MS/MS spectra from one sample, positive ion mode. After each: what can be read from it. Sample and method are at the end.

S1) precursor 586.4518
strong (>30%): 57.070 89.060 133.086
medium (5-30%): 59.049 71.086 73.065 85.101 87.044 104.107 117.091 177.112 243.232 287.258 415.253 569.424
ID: The ion is C29H64NO10+. Class: Organooxygen compounds. Elutes at 182 s.
Peaks: 569.424: C29H61O10+; 415.253: C18H39O10+; 287.258: C17H35O3+; 243.232: C15H31O2+; 177.112: C8H17O4+; 133.086: C6H13O3+; 117.091: C6H13O2+; 89.060: C4H9O2+; 87.044: C4H7O2+; 85.101: C6H13+; 73.065: C4H9O+; 71.086: C5H11+; 59.049: C3H7O+; 57.070: C4H9+

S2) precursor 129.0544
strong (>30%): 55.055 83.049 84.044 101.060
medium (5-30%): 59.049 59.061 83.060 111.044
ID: The ion is C6H9O3+. Possibly formed in the source. Elutes at 212 s.
Peaks: 111.044: C6H7O2+; 101.060: C5H9O2+; 83.049: C5H7O+; 59.049: C3H7O+; 55.055: C4H7+

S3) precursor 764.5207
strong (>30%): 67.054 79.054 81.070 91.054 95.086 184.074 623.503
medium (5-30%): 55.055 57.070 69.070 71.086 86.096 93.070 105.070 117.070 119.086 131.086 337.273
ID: The ion is C43H75NO8P+. Class: Glycerophospholipids. Elutes at 218 s.
Peaks: 623.503: C41H67O4+; 337.273: C21H37O3+; 184.074: C5H15NO4P+; 131.086: C10H11+; 119.086: C9H11+; 117.070: C9H9+; 105.070: C8H9+; 95.086: C7H11+; 93.070: C7H9+; 91.054: C7H7+; 86.096: C5H12N+; 81.070: C6H9+; 79.054: C6H7+; 71.086: C5H11+; 69.070: C5H9+; 67.054: C5H7+; 57.070: C4H9+; 55.055: C4H7+

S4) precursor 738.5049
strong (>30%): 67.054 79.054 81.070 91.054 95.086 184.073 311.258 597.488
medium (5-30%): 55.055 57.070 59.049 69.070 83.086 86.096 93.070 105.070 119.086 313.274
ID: The ion is C41H73NO8P+. Class: Glycerophospholipids. Elutes at 219 s.
Peaks: 597.488: C39H65O4+; 313.274: C19H37O3+; 311.258: C19H35O3+; 184.073: C5H15NO4P+; 119.086: C9H11+; 105.070: C8H9+; 95.086: C7H11+; 93.070: C7H9+; 91.054: C7H7+; 86.096: C5H12N+; 83.086: C6H11+; 81.070: C6H9+; 79.054: C6H7+; 69.070: C5H9+; 67.054: C5H7+; 59.049: C3H7O+; 57.070: C4H9+; 55.055: C4H7+

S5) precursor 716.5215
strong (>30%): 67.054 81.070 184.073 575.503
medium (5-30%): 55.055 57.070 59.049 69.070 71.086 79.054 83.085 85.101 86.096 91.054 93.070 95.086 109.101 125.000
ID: The ion is C39H75NO8P+. Class: Glycerophospholipids. Elutes at 233 s.
Peaks: 575.503: C37H67O4+; 184.073: C5H15NO4P+; 125.000: C2H6O4P+; 109.101: C8H13+; 95.086: C7H11+; 93.070: C7H9+; 91.054: C7H7+; 86.096: C5H12N+; 85.101: C6H13+; 83.085: C6H11+; 81.070: C6H9+; 79.054: C6H7+; 71.086: C5H11+; 69.070: C5H9+; 67.054: C5H7+; 59.049: C3H7O+; 57.070: C4H9+; 55.055: C4H7+

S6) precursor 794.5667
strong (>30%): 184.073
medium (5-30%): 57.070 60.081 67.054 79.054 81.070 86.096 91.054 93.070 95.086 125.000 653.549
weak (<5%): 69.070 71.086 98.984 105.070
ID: The ion is C45H81NO8P+. Class: Glycerophospholipids. Elutes at 252 s.
Peaks: 653.549: C43H73O4+; 184.073: C5H15NO4P+; 125.000: C2H6O4P+; 105.070: C8H9+; 98.984: H4O4P+; 95.086: C7H11+; 93.070: C7H9+; 91.054: C7H7+; 86.096: C5H12N+; 81.070: C6H9+; 79.054: C6H7+; 71.086: C5H11+; 69.070: C5H9+; 67.054: C5H7+; 60.081: C3H10N+; 57.070: C4H9+

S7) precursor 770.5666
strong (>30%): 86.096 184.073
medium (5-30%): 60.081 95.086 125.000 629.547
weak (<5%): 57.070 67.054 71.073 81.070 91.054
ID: The ion is C43H81NO8P+. Class: Glycerophospholipids. Elutes at 271 s.
Peaks: 184.073: C5H15NO4P+; 125.000: C2H6O4P+; 95.086: C7H11+; 91.054: C7H7+; 86.096: C5H12N+; 81.070: C6H9+; 67.054: C5H7+; 60.081: C3H10N+; 57.070: C4H9+

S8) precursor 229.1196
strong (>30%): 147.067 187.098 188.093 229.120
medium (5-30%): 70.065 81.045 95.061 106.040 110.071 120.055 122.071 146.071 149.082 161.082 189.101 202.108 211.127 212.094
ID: The ion is C11H13N6+. Possibly formed in the source. Elutes at 327 s.
Peaks: 229.120: C11H13N6+ (precursor); 212.094: C11H10N5+; 202.108: C10H12N5+; 189.101: C9H11N5+•; 188.093: C9H10N5+; 187.098: C10H11N4+; 161.082: C8H9N4+; 149.082: C7H9N4+; 147.067: C7H7N4+; 146.071: C8H8N3+; 122.071: C6H8N3+; 120.055: C6H6N3+; 110.071: C5H8N3+; 106.040: C5H4N3+; 95.061: C5H7N2+; 81.045: C4H5N2+; 70.065: C4H8N+

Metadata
Species: Mus musculus
MS platform: Q Exactive
Preparation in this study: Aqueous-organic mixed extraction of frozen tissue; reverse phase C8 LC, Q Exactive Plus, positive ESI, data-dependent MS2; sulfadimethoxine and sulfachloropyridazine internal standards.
Material: large intestine tissue
Health: healthy
Method: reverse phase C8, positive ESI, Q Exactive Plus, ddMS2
Time: 12 days post infection
Treatment: uninfected control
Setting: 5 cm from anus
Title: Mice GIMap Large-Intestine Positive
